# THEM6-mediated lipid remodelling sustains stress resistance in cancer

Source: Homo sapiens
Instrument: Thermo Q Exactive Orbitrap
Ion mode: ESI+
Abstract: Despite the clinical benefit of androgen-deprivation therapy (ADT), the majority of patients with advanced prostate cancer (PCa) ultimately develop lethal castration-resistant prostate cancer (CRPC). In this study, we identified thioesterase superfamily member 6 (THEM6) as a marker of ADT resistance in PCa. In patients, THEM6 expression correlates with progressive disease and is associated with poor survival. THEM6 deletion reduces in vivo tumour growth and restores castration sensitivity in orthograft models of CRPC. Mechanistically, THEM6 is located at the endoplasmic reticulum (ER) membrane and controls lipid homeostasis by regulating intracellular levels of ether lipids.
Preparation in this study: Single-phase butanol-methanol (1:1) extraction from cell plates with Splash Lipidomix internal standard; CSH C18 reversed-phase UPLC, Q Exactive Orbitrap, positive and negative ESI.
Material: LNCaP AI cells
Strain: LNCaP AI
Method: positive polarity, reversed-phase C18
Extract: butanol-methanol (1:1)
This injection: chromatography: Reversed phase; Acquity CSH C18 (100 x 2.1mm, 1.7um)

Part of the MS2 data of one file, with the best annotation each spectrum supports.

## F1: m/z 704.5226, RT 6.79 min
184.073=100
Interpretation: Lipid PC 30:1 (C38H74NO8P, [M+H]+); chains and positions are not fixed. Confidence 0.98.

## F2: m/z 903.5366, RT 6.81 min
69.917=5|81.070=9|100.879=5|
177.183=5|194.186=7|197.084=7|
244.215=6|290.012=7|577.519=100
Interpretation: No annotation.

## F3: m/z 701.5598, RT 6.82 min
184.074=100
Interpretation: Lipid SM 34:2;O2 (C39H77N2O6P, [M+H]+); chains and positions are not fixed. Confidence 0.99.

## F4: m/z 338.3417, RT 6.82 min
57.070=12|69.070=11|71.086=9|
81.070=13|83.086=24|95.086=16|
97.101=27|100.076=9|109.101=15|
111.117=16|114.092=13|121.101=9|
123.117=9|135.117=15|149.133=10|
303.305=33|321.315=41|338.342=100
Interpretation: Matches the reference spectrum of FA 22:1 amide: C22H43NO, ion [M+H]+. The chain is known only by its carbons and double bonds.

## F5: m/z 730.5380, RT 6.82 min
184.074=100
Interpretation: The ion is C40H77NO8P+. Likely class: Glycerophospholipids. Confidence 0.99.

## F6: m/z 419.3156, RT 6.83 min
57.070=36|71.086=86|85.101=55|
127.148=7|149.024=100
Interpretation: Precursor ion composition C26H43O4+; no structure assigned.

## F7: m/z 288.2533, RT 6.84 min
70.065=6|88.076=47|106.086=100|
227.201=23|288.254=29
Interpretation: Lauryl diethanolamide, C16H33NO3, [M+H]+, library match (level 2). SMILES CCCCCCCCCCCC(=O)N(CCO)CCO Chain isomers are possible. Compound class: Lipids and lipid-like molecules / Fatty Acyls.

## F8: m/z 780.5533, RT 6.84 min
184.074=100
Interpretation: [M+H]+ of PC 36:5, C44H78NO8P (rule-based lipid annotation). Only the total of carbons and double bonds is known.

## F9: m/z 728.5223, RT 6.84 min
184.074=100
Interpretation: Level 3: PC 32:3 | C40H74NO8P | [M+H]+.

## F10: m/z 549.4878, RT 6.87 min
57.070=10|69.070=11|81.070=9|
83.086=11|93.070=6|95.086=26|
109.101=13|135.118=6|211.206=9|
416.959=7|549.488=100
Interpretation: The ion is C35H65O4+. Confidence 0.99.

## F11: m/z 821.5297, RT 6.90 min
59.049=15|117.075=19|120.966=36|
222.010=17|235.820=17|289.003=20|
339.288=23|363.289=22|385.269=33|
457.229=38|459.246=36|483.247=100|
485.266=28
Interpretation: Unassigned.

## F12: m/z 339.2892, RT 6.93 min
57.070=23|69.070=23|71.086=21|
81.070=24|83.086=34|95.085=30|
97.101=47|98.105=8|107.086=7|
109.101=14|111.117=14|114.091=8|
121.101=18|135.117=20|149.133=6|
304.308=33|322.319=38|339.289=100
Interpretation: Lipid MG 18:1 (C21H40O4, [M+H-H2O]+); chains and positions are not fixed. Confidence 0.95.

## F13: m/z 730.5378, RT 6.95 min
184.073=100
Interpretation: The ion is C40H77NO8P+. Likely class: Glycerophospholipids. Confidence 0.99.

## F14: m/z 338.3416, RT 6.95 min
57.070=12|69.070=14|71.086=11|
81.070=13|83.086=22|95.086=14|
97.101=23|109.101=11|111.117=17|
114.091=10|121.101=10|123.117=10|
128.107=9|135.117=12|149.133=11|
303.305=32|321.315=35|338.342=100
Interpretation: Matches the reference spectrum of FA 22:1 amide: C22H43NO, ion [M+H]+. Belongs to fatty acid amide.

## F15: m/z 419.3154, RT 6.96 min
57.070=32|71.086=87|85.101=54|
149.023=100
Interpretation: Precursor ion composition C26H43O4+; no structure assigned.

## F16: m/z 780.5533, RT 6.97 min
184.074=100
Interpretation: [M+H]+ of PC 36:5, C44H78NO8P (rule-based lipid annotation). Sum composition; the individual chains are not resolved.

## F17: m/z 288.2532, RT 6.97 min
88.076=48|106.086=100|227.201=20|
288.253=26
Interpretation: Lauryl diethanolamide, C16H33NO3, [M+H]+, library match (level 2). SMILES OCCN(CCO)C(=O)CCCCCCCCCCC Chain isomers are possible. (Fatty Acyls)

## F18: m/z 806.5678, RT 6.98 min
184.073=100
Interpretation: Fragments are those of a phosphatidylcholine. Mass fits PC 38:6, C46H80NO8P, as [M+H]+. Sum composition; the individual chains are not resolved.

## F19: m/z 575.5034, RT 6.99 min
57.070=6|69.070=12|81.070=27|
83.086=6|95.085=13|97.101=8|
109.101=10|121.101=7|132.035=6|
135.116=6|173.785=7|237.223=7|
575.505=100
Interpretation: The ion is C37H67O4+. Confidence 0.99.

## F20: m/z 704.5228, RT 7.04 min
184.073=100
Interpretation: Lipid PC 30:1 (C38H74NO8P, [M+H]+); chains and positions are not fixed. Confidence 0.98.

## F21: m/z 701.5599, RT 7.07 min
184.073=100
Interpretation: Level 3: SM 34:2;O2 | C39H77N2O6P | [M+H]+. Only the total of carbons and double bonds is known.

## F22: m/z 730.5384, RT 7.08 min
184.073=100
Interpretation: The ion is C40H77NO8P+. Likely class: Glycerophospholipids. Confidence 0.99.

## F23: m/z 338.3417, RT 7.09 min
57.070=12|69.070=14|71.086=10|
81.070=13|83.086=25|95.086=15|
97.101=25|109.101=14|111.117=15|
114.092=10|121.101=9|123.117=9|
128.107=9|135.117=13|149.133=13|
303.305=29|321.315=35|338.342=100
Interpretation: Lipid FA 22:1 amide (C22H43NO, [M+H]+), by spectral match. The chain is known only by its carbons and double bonds.

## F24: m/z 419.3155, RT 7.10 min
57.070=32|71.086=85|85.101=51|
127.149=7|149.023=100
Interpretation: Precursor ion composition C26H43O4+; no structure assigned.

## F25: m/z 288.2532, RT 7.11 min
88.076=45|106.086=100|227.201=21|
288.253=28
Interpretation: [M+H]+ of C16H33NO3: Lauryl diethanolamide, CCCCCCCCCCCC(=O)N(CCO)CCO, or an isomer much like it. Likely class: Fatty Acyls. Confidence 0.99.
Possible structures for C16H33NO3 [M+H]+ (probability): Lauryl diethanolamide, CCCCCCCCCCCC(=O)N(CCO)CCO (16%); something else (84%)

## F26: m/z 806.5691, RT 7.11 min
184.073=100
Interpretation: [M+H]+ of PC 38:6, C46H80NO8P (rule-based lipid annotation). Only the total of carbons and double bonds is known.

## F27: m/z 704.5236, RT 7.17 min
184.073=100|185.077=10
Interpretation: Lipid PC 30:1 (C38H74NO8P, [M+H]+); chains and positions are not fixed. Confidence 0.98.

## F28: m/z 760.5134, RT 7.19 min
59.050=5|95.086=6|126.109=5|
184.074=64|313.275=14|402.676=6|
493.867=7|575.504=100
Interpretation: [M+H]+ of PS 34:2, C40H74NO10P (rule-based lipid annotation).

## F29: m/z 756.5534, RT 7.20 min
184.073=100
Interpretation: C42H79NO8P+; most likely C42H78NO8P as [M+H]+. No structure assigned. Likely class: Glycerophospholipids. Confidence 0.95.
